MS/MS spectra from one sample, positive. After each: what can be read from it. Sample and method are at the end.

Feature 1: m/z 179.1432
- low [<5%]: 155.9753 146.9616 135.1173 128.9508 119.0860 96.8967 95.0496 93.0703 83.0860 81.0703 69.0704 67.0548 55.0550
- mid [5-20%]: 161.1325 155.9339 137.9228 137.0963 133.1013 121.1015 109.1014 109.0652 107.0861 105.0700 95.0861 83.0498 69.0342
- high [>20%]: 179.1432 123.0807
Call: C12H19O+; most likely C12H18O as [M+H]+. No structure assigned. Confidence 0.95. It comes off at 8.3 min.
Fragment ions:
  55.0550: C4H7+
  67.0548: C5H7+
  69.0342: C4H5O+
  69.0704: C5H9+
  81.0703: C6H9+ loss of C6H10O
  83.0498: C5H7O+ loss of C7H12
  83.0860: C6H11+ loss of C6H8O
  93.0703: C7H9+ loss of C5H10O
  95.0496: C6H7O+ loss of C6H12
  95.0861: C7H11+ loss of C5H8O
  105.0700: C8H9+ loss of C4H10O
  107.0861: C8H11+ loss of C4H8O
  109.0652: C7H9O+ loss of C5H10
  109.1014: C8H13+ loss of C4H6O
  119.0860: C9H11+ loss of C3H8O
  121.1015: C9H13+ loss of C3H6O
  123.0807: C8H11O+ loss of C4H8
  133.1013: C10H13+ loss of C2H6O
  135.1173: C10H15+ loss of C2H4O
  137.0963: C9H13O+ loss of C3H6
  161.1325: C12H17+ loss of H2O
  179.1432: C12H19O+ (precursor)

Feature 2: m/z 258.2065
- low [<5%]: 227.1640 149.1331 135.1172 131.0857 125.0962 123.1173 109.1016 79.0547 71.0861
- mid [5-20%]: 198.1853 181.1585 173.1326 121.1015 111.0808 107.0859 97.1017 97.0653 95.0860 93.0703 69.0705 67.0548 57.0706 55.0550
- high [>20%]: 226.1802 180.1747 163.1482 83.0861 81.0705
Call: C14H28NO3+; most likely C14H27NO3 as [M+H]+. No structure assigned. Class: Fatty Acyls. Confidence 0.98. It comes off at 8.5 min.
Candidates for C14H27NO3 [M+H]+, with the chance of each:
  COC(=O)CCCCCCCCCCCC(N)=O (in silico), p=0.09
  14-amino-14-oxotetradecanoic acid, NC(=O)CCCCCCCCCCCCC(=O)O (in silico), p=0.03
  not listed, p=0.88
Fragment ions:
  55.0550: C4H7+
  57.0706: C4H9+
  67.0548: C5H7+
  69.0705: C5H9+
  71.0861: C5H11+
  81.0705: C6H9+
  83.0861: C6H11+
  93.0703: C7H9+
  95.0860: C7H11+
  97.0653: C6H9O+
  97.1017: C7H13+
  107.0859: C8H11+
  109.1016: C8H13+
  111.0808: C7H11O+
  121.1015: C9H13+
  125.0962: C8H13O+
  135.1172: C10H15+
  163.1482: C12H19+ loss of C2H9NO3
  173.1326: C13H17+ loss of CH11NO3
  180.1747: C12H22N+ loss of C2H6O3
  181.1585: C12H21O+ loss of C2H7NO2
  198.1853: C12H24NO+ loss of C2H4O2
  226.1802: C13H24NO2+ loss of CH4O

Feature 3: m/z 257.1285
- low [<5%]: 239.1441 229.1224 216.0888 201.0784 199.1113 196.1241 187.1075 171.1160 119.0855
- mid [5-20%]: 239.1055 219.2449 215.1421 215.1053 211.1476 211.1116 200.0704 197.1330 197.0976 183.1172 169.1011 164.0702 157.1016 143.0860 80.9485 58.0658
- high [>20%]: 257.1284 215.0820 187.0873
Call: The ion is C15H17N2O2+. Confidence 1.00. It comes off at 8.2 min.
Fragment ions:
  58.0658: C3H8N+
  119.0855: C9H11+
  143.0860: C11H11+
  157.1016: C12H13+
  164.0702: C9H10NO2+ loss of C6H7N
  169.1011: C13H13+ loss of C2H4N2O2
  183.1172: C14H15+ loss of CH2N2O2
  187.0873: C11H11N2O+ loss of C4H6O
  197.0976: C14H13O+ loss of CH4N2O
  200.0704: C12H10NO2+ loss of C3H7N
  215.0820: C12H11N2O2+ loss of C3H6
  257.1284: C15H17N2O2+ (precursor)

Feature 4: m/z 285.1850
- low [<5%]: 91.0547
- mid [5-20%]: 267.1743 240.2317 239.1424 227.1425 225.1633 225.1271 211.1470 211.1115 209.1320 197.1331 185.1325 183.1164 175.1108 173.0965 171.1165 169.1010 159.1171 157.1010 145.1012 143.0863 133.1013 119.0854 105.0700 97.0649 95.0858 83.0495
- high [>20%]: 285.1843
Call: The ion is C19H25O2+. Confidence 1.00. It comes off at 8.4 min.
Candidates, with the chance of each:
  Androsta-4,6-diene-3,17-dione, CC12CCC3C(C=CC4=CC(=O)CCC43C)C1CCC2=O as [M+H]+, p=0.25
  6beta-hydroxyandrost-4-ene-3,17-dione, CC12CCC3C(CC(O)C4=CC(=O)CCC43C)C1CCC2=O as [M+H-H2O]+, p=0.04
  CC12CCC3C4(C)CCC(=O)C=C4CCC3(O)C1CCC2=O as [M+H-H2O]+, p=0.03
  not listed, p=0.68
Fragment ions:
  83.0495: C5H7O+
  91.0547: C7H7+
  95.0858: C7H11+
  97.0649: C6H9O+
  105.0700: C8H9+
  119.0854: C9H11+
  133.1013: C10H13+
  143.0863: C11H11+
  145.1012: C11H13+
  157.1010: C12H13+
  159.1171: C12H15+
  169.1010: C13H13+
  171.1165: C13H15+
  173.0965: C12H13O+
  183.1164: C14H15+
  185.1325: C14H17+
  197.1331: C15H17+ loss of C4H8O2
  211.1115: C15H15O+ loss of C4H10O
  267.1743: C19H23O+ loss of H2O
  285.1843: C19H25O2+ (precursor)

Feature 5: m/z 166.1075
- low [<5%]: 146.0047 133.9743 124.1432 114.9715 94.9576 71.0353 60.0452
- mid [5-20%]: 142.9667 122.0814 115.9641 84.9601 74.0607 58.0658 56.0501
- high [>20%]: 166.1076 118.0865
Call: The ion is C6H16NO4+. Confidence 0.93. It comes off at 7.9 min.
Candidates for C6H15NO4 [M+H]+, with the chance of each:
  2-hydroxy-N,N-bis(2-hydroxyethyl)ethanamine oxide, [O-][N+](CCO)(CCO)CCO, p=0.48
  not listed, p=0.52
Fragment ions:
  56.0501: C3H6N+
  58.0658: C3H8N+
  74.0607: C3H8NO+ loss of C3H8O3
  118.0865: C5H12NO2+ loss of CH4O2
  122.0814: C4H12NO3+ loss of C2H4O
  166.1076: C6H16NO4+ (precursor)

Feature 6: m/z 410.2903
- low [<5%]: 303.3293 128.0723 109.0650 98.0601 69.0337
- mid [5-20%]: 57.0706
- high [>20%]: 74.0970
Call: Ion formula probably C23H40NO5+. Confidence 0.78. It comes off at 8.0 min.
Fragment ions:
  57.0706: C4H9+
  74.0970: C4H12N+

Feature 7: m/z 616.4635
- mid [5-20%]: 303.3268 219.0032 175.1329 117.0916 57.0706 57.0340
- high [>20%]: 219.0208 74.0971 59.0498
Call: The ion is C30H66NO11+. Class: Organooxygen compounds. Confidence 0.97. It comes off at 8.3 min.
Fragment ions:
  57.0340: C3H5O+
  57.0706: C4H9+
  59.0498: C3H7O+
  117.0916: C6H13O2+
  175.1329: C9H19O3+

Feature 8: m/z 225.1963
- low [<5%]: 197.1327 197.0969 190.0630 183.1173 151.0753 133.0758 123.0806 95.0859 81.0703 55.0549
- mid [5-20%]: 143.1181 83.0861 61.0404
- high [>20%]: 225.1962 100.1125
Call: [M+H]+ of C13H24N2O: Dicyclohexylurea, O=C(NC1CCCCC1)NC1CCCCC1. Class: Organic carbonic acids and derivatives. Confidence 0.98. It comes off at 7.9 min.
Candidates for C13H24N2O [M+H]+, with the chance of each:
  Dicyclohexylurea, O=C(NC1CCCCC1)NC1CCCCC1, p=0.98
  not listed, p=0.02
Fragment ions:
  55.0549: C4H7+
  83.0861: C6H11+ (*C1CCCCC1)
  100.1125: C6H14N+ (*NC1CCCCC1)
  143.1181: C7H15N2O+ (*NC(=O)NC1CCCCC1)
  225.1962: C13H25N2O+ (precursor)

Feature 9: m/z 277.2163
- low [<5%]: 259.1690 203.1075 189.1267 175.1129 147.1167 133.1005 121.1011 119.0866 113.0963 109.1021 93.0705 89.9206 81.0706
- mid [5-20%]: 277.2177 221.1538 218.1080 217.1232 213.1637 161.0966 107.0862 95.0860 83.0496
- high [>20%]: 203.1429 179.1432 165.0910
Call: The ion is C18H29O2+. Confidence 0.98. It comes off at 8.4 min.
Fragment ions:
  83.0496: C5H7O+
  93.0705: C7H9+
  95.0860: C7H11+
  107.0862: C8H11+
  119.0866: C9H11+
  161.0966: C11H13O+
  165.0910: C10H13O2+
  175.1129: C12H15O+
  179.1432: C12H19O+ loss of C6H10O
  203.1429: C14H19O+ loss of C4H10O
  213.1637: C16H21+ loss of C2H8O2
  221.1538: C14H21O2+ loss of C4H8
  277.2177: C18H29O2+ (precursor)

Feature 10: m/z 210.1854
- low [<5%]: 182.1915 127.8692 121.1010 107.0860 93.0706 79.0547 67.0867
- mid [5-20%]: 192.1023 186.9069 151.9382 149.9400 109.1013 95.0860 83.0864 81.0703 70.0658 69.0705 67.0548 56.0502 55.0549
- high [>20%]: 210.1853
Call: The ion is C13H24NO+. Confidence 0.99. It comes off at 8.4 min.
Fragment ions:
  55.0549: C4H7+
  56.0502: C3H6N+
  67.0548: C5H7+
  69.0705: C5H9+
  70.0658: C4H8N+
  79.0547: C6H7+
  81.0703: C6H9+
  83.0864: C6H11+
  93.0706: C7H9+
  95.0860: C7H11+
  107.0860: C8H11+
  109.1013: C8H13+
  121.1010: C9H13+ loss of C4H11NO
  182.1915: C12H24N+ loss of CO
  210.1853: C13H24NO+ (precursor)

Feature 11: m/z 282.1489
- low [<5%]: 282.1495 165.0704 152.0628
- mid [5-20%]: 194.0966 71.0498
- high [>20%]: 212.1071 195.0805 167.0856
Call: C18H20NO2+; most likely C18H19NO2 as [M+H]+. No structure assigned. Confidence 0.97. It comes off at 8.5 min.
Candidates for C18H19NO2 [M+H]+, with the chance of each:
  CCCC(=O)NC(C(=O)c1ccccc1)c1ccccc1 (in silico), p=0.07
  2-methyl-N-(2-oxo-1,2-diphenylethyl)propanamide, CC(C)C(=O)NC(C(=O)c1ccccc1)c1ccccc1, p=0.05
  not listed, p=0.88
Fragment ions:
  71.0498: C4H7O+
  167.0856: C13H11+
  194.0966: C14H12N+ loss of C4H8O2
  195.0805: C14H11O+ loss of C4H9NO
  212.1071: C14H14NO+ loss of C4H6O
  282.1495: C18H20NO2+ (precursor)

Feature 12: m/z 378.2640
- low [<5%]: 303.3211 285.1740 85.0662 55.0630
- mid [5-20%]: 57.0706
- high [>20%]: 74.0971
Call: The ion is C22H36NO4+. Confidence 0.99. It comes off at 8.5 min.
Candidates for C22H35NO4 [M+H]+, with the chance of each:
  4-[11-(butylamino)-11-oxoundecoxy]benzoic acid, CCCCNC(=O)CCCCCCCCCCOc1ccc(C(=O)O)cc1, p=0.15
  not listed, p=0.85
Fragment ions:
  57.0706: C4H9+
  74.0971: C4H12N+

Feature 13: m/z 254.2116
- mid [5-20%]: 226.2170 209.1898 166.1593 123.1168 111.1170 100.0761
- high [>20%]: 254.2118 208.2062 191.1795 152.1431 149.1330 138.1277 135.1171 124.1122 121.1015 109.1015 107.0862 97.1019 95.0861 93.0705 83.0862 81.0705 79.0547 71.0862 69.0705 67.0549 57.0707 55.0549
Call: The ion is C15H28NO2+. Confidence 0.99. It comes off at 8.2 min.
Fragment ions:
  55.0549: C4H7+
  57.0707: C4H9+
  67.0549: C5H7+
  69.0705: C5H9+
  71.0862: C5H11+
  79.0547: C6H7+
  81.0705: C6H9+
  83.0862: C6H11+
  93.0705: C7H9+
  95.0861: C7H11+
  97.1019: C7H13+
  100.0761: C5H10NO+
  107.0862: C8H11+
  109.1015: C8H13+
  111.1170: C8H15+
  121.1015: C9H13+
  123.1168: C9H15+
  124.1122: C8H14N+
  135.1171: C10H15+
  138.1277: C9H16N+
  149.1330: C11H17+
  152.1431: C10H18N+
  166.1593: C11H20N+ loss of C4H8O2
  191.1795: C14H23+ loss of CH5NO2
  208.2062: C14H26N+ loss of CH2O2
  209.1898: C14H25O+ loss of CH3NO
  226.2170: C14H28NO+ loss of CO
  254.2118: C15H28NO2+ (precursor)

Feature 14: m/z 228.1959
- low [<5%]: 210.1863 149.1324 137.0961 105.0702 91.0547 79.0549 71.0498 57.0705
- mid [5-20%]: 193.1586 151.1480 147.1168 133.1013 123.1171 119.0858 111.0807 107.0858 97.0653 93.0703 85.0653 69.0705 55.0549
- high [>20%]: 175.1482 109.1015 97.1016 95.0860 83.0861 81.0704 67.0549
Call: The ion is C13H26NO2+. Class: Fatty Acyls. Confidence 1.00. It comes off at 8.7 min.
Fragment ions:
  55.0549: C4H7+
  67.0549: C5H7+
  69.0705: C5H9+
  71.0498: C4H7O+
  79.0549: C6H7+
  81.0704: C6H9+
  83.0861: C6H11+
  85.0653: C5H9O+
  93.0703: C7H9+
  95.0860: C7H11+
  97.0653: C6H9O+
  97.1016: C7H13+
  105.0702: C8H9+
  107.0858: C8H11+
  109.1015: C8H13+
  111.0807: C7H11O+
  119.0858: C9H11+
  123.1171: C9H15+
  133.1013: C10H13+ loss of C3H13NO2
  147.1168: C11H15+ loss of C2H11NO2
  149.1324: C11H17+ loss of C2H9NO2
  151.1480: C11H19+ loss of C2H7NO2
  175.1482: C13H19+ loss of 2 H2O + NH3
  193.1586: C13H21O+ loss of H2O + NH3

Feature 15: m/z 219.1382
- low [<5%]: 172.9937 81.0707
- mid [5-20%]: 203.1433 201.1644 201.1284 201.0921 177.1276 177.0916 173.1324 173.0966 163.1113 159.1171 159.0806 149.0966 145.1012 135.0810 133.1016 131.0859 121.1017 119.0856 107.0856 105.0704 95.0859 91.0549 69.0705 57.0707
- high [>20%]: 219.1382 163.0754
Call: The ion is C14H19O2+. Confidence 1.00. It comes off at 8.1 min.
Fragment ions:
  57.0707: C4H9+
  69.0705: C5H9+
  81.0707: C6H9+
  91.0549: C7H7+
  95.0859: C7H11+
  105.0704: C8H9+
  107.0856: C8H11+
  119.0856: C9H11+
  121.1017: C9H13+ loss of C5H6O2
  131.0859: C10H11+ loss of C4H8O2
  133.1016: C10H13+ loss of C4H6O2
  135.0810: C9H11O+ loss of C5H8O
  145.1012: C11H13+ loss of C3H6O2
  149.0966: C10H13O+ loss of C4H6O
  159.0806: C11H11O+ loss of C3H8O
  159.1171: C12H15+ loss of C2H4O2
  163.0754: C10H11O2+ loss of C4H8
  173.0966: C12H13O+ loss of C2H6O
  173.1324: C13H17+ loss of CH2O2
  177.0916: C11H13O2+ loss of C3H6
  177.1276: C12H17O+ loss of C2H2O
  201.1284: C14H17O+ loss of H2O
  219.1382: C14H19O2+ (precursor)

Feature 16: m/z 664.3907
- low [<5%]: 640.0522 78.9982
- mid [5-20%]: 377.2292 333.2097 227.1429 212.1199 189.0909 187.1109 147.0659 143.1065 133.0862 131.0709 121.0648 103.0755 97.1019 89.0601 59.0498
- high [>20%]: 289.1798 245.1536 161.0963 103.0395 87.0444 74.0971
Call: The ion is C32H58NO13+. Confidence 0.99. It comes off at 7.9 min.
Fragment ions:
  59.0498: C3H7O+
  87.0444: C4H7O2+
  89.0601: C4H9O2+
  97.1019: C7H13+
  103.0395: C4H7O3+
  103.0755: C5H11O2+
  121.0648: C8H9O+
  131.0709: C6H11O3+
  133.0862: C6H13O3+
  143.1065: C8H15O2+
  147.0659: C6H11O4+
  161.0963: C11H13O+
  189.0909: C12H13O2+
  227.1429: C16H19O+
  245.1536: C16H21O2+
  289.1798: C18H25O3+

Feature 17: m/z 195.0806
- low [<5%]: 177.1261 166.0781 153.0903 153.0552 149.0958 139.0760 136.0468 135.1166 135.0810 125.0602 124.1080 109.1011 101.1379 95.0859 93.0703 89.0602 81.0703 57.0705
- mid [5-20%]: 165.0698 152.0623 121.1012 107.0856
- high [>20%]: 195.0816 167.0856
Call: The ion is C14H11O+. Confidence 1.00. It comes off at 8.5 min.
Fragment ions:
  165.0698: C13H9+ loss of CH2O
  167.0856: C13H11+ loss of CO
  195.0816: C14H11O+ (precursor)

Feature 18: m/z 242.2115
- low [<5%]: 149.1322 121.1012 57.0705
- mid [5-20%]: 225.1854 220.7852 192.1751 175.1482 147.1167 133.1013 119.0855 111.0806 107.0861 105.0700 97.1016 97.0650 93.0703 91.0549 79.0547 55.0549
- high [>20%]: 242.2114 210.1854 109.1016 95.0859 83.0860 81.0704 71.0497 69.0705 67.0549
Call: The ion is C14H28NO2+. Confidence 1.00. It comes off at 8.7 min.
Fragment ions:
  55.0549: C4H7+
  57.0705: C4H9+
  67.0549: C5H7+
  69.0705: C5H9+
  71.0497: C4H7O+
  79.0547: C6H7+
  81.0704: C6H9+
  83.0860: C6H11+
  91.0549: C7H7+
  93.0703: C7H9+
  95.0859: C7H11+
  97.0650: C6H9O+
  97.1016: C7H13+
  105.0700: C8H9+
  107.0861: C8H11+
  109.1016: C8H13+
  111.0806: C7H11O+
  119.0855: C9H11+
  121.1012: C9H13+
  133.1013: C10H13+
  147.1167: C11H15+ loss of C3H13NO2
  149.1322: C11H17+ loss of C3H11NO2
  175.1482: C13H19+ loss of CH9NO2
  192.1751: C13H22N+ loss of CH6O2
  210.1854: C13H24NO+ loss of CH4O
  225.1854: C14H25O2+ loss of NH3
  242.2114: C14H28NO2+ (precursor)

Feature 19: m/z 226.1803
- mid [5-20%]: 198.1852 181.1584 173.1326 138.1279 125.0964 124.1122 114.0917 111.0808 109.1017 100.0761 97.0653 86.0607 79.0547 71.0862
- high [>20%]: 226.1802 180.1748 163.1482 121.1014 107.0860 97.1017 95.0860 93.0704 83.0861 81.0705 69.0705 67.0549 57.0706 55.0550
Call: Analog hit: FA 13:1;O2 | [M+H-H2O]+ | delta -0.9840 | +HN -O. That gives C13H24NO2+. Suggests O replaced by NH (such as acid to amide). Treat the relationship as a lead only. It comes off at 8.4 min.
Fragment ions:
  55.0550: C4H7+
  57.0706: C4H9+
  67.0549: C5H7+
  69.0705: C5H9+
  71.0862: C5H11+
  79.0547: C6H7+
  81.0705: C6H9+
  83.0861: C6H11+
  93.0704: C7H9+
  95.0860: C7H11+
  97.0653: C6H9O+
  97.1017: C7H13+
  100.0761: C5H10NO+
  107.0860: C8H11+
  109.1017: C8H13+
  111.0808: C7H11O+
  114.0917: C6H12NO+
  121.1014: C9H13+
  124.1122: C8H14N+
  125.0964: C8H13O+
  138.1279: C9H16N+ loss of C4H8O2
  163.1482: C12H19+ loss of CH5NO2
  180.1748: C12H22N+ loss of CH2O2
  181.1584: C12H21O+ loss of CH3NO
  226.1802: C13H24NO2+ (precursor)

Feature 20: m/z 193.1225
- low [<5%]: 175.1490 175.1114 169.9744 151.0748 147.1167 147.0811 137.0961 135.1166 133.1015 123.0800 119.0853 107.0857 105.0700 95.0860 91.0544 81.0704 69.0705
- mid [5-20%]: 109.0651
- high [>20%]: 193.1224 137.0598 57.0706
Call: C12H17O2+; most likely C12H16O2 as [M+H]+. No structure assigned. Class: Benzene and substituted derivatives. Confidence 0.96. It comes off at 8.6 min.
Candidates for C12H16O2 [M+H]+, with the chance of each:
  3-tert-butyl-4-methoxybenzaldehyde, COc1ccc(C=O)cc1C(C)(C)C, p=0.10
  5-tert-butyl-2-methoxybenzaldehyde, COc1ccc(C(C)(C)C)cc1C=O, p=0.05
  not listed, p=0.85
Fragment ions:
  57.0706: C4H9+
  109.0651: C7H9O+ loss of C5H8O
  137.0598: C8H9O2+ loss of C4H8
  193.1224: C12H17O2+ (precursor)

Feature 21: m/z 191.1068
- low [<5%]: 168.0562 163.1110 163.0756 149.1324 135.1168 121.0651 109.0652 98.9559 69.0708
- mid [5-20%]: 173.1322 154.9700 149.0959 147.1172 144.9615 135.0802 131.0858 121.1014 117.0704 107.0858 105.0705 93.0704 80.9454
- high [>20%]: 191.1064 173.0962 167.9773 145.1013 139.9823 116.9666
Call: The ion is C12H15O2+. Confidence 1.00. It comes off at 8.2 min.
Candidates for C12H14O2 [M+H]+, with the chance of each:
  Ligustilide, CCCC=C1OC(=O)C2=C1CCC=C2, p=0.14
  not listed, p=0.86
Fragment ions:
  93.0704: C7H9+ loss of C5H6O2
  105.0705: C8H9+ loss of C4H6O2
  107.0858: C8H11+ loss of C4H4O2
  109.0652: C7H9O+ loss of C5H6O
  117.0704: C9H9+ loss of C3H6O2
  121.0651: C8H9O+ loss of C4H6O
  121.1014: C9H13+ loss of C3H2O2
  131.0858: C10H11+ loss of C2H4O2
  135.0802: C9H11O+ loss of C3H4O
  145.1013: C11H13+ loss of CH2O2
  147.1172: C11H15+ loss of CO2
  149.0959: C10H13O+ loss of C2H2O
  163.0756: C10H11O2+ loss of C2H4
  173.0962: C12H13O+ loss of H2O
  191.1064: C12H15O2+ (precursor)

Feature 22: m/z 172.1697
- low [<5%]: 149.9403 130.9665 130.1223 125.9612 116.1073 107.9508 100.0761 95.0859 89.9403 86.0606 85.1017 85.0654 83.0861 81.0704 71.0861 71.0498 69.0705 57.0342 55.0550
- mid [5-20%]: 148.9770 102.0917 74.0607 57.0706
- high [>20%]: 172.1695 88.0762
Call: C10H22NO+; most likely C10H21NO as [M+H]+. No structure assigned. Class: Fatty Acyls. Confidence 1.00. It comes off at 8.3 min.
Candidates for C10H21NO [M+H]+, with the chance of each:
  Decanamide, CCCCCCCCCC(N)=O, p=0.49
  not listed, p=0.51
Fragment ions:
  57.0706: C4H9+
  69.0705: C5H9+
  71.0498: C4H7O+
  71.0861: C5H11+
  74.0607: C3H8NO+ loss of C7H14
  85.1017: C6H13+ loss of C4H9NO
  88.0762: C4H10NO+ loss of C6H12
  102.0917: C5H12NO+ loss of C5H10
  116.1073: C6H14NO+ loss of C4H8
  172.1695: C10H22NO+ (precursor)

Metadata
Source given for the study: environmental samples
MS platform: Q Exactive HF
Preparation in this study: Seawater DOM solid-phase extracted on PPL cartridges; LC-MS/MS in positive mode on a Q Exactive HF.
Run details: method: LC-MS/MS positive mode, Q Exactive HF; setting: incubation experiment E2; extract: PPL solid-phase extraction; material: seawater dissolved organic matter
Project: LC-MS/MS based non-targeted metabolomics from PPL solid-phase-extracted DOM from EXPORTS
Tags: DOM, LC-MS/MS
